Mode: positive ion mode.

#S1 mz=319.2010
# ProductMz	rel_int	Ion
319.202	1000	C18H27N2O3+ precursor
245.128	456	C14H17N2O2+
301.191	297	C18H25N2O2+
227.118	141
151.086	123	C8H11N2O+
187.086	120	C11H11N2O+
263.138	107	C14H19N2O3+
246.131	83
133.075	83	C8H9N2+
283.179	77	C18H23N2O+
What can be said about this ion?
Likely formula C18H26N2O3 ([M+H]+, ion C18H27N2O3+). RT = 3.0 min

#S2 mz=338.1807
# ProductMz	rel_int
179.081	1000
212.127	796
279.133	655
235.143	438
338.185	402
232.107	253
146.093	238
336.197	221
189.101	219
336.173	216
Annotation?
Unknown. RT = 3.0 min

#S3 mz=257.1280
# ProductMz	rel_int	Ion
125.046	1000
257.128	499	C15H17N2O2+ precursor
211.122	196	C14H15N2+
120.068	172
109.075	85	C6H9N2+
166.072	81
126.050	75
121.074	73	C7H9N2+
148.064	61
93.057	51
Which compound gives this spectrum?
Ion formula C15H17N2O2+; adduct and structure open. RT = 3.0 min

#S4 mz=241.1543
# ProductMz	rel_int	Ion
151.123	1000	C9H15N2+
205.133	751	C12H17N2O+
163.122	712	C10H15N2+
177.137	703	C11H17N2+
134.084	357
133.075	344
239.175	344
135.090	308
241.152	301	C12H21N2O3+ precursor
223.143	285	C12H19N2O2+
Annotation?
Likely formula C12H20N2O3 ([M+H]+, ion C12H21N2O3+). RT = 3.0 min

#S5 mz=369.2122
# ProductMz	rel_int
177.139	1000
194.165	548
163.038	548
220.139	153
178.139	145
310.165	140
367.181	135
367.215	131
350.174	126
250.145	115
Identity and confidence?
No confident match or formula. RT = 3.1 min

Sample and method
Source: Solanum tuberosum
Mass spectrometer: maXis
Preparation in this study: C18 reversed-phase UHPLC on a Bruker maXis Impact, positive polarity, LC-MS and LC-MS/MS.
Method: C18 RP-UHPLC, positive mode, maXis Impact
Dataset: Food potato 2018
Tags: Food, potato
